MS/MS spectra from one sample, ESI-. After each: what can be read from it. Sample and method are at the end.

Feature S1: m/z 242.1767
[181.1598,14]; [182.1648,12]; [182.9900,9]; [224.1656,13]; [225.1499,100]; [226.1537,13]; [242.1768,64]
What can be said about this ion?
Likely formula C13H25NO3 ([M-H]-, ion C13H24NO3-). Class: Fatty Acyls. Estimated probability 0.97. tR 9.6 min.
Assigned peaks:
- 242.1768 precursor
- 225.1499 C13H21O3-
- 224.1656 C13H22NO2-
- 181.1598 C12H21O-
Possible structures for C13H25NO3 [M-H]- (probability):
- 13-amino-13-oxotridecanoic acid, NC(=O)CCCCCCCCCCCC(=O)O (in silico) 17%
- not listed 83%

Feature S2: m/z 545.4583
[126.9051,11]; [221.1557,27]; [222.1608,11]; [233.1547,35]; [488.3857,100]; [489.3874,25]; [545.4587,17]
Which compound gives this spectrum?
Likely formula C35H62O4 ([M-H]-, ion C35H61O4-). Class: Fatty Acyls. Estimated probability 0.99. tR 10.2 min.
Assigned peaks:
- 545.4587 precursor
- 488.3857 C31H52O4-•
- 233.1547 C15H21O2-
- 221.1557 C14H21O2-
Possible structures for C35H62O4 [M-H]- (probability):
- CCCCCCCCCCCCCCCCCCOC(=O)CCc1cc(C(C)(C)C)c(O)c(C(C)(C)C)c1O (in silico) 14%
- CCCCCCCCCCCCCCCCCCOC(=O)CCc1c(O)cc(C(C)(C)C)c(O)c1C(C)(C)C 10%
- CCCCCCCCCCCCCCCCCCOC(=O)C(C)c1c(O)cc(C(C)(C)C)c(O)c1C(C)(C)C 4%
- not listed 72%

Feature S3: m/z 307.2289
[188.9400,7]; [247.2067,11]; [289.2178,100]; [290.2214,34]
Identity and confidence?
Ion formula C19H31O3-; adduct and structure open. Estimated probability 0.94. tR 8.2 min.
Assigned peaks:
- 289.2178 C19H29O2-
- 247.2067 C17H27O-

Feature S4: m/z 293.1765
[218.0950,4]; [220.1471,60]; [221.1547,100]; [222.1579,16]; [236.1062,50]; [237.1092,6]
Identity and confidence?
Ion formula C17H25O4-; adduct and structure open. Estimated probability 1.00. tR 5.5 min.
Assigned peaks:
- 236.1062 C13H16O4-•
- 221.1547 C14H21O2-
- 220.1471 C14H20O2-•

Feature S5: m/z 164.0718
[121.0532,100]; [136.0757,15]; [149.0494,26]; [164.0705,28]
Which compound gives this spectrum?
Likely formula C9H11NO2 ([M-H]-, ion C9H10NO2-). Estimated probability 0.99. tR 5.5 min.
Assigned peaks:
- 164.0705 precursor
- 121.0532 C7H7NO-•

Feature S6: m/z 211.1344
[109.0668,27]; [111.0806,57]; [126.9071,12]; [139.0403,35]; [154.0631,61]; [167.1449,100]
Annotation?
Likely formula C12H20O3 ([M-H]-, ion C12H19O3-). Estimated probability 0.99. tR 6.8 min.
Assigned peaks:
- 167.1449 C11H19O-
- 154.0631 C8H10O3-•
- 139.0403 C7H7O3-
- 111.0806 C7H11O-
- 109.0668 C7H9O-
Possible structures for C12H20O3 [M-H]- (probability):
- 2-tert-butyl-5,5-dimethyl-4-oxohex-2-enoic acid, CC(C)(C)C(=O)C=C(C(=O)O)C(C)(C)C 6%
- 3,3-bis(2-methylpropyl)oxolane-2,5-dione, CC(C)CC1(CC(C)C)CC(=O)OC1=O 6%
- 3,5-ditert-butyl-5-hydroxyfuran-2-one, CC(C)(C)C1=CC(O)(C(C)(C)C)OC1=O 6%
- 3,4-ditert-butyloxolane-2,5-dione, CC(C)(C)C1C(=O)OC(=O)C1C(C)(C)C 3%
- not listed 79%

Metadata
Organism: Asparagopsis taxiformis
Acquired on: Bruker timsTOF
Preparation in this study: Freeze-dried biomass extracted with DCM:MeOH 2:1, fractionated by VLC (B', D', F', H', I'); Kinetex C18 reversed phase, water/acetonitrile with formic acid gradient, timsTOF Pro 2, negative ESI, DDA.
Sample: time: Winter; sampling year: 2023; material: gametophyte thalli; fractiontype: B'
Study: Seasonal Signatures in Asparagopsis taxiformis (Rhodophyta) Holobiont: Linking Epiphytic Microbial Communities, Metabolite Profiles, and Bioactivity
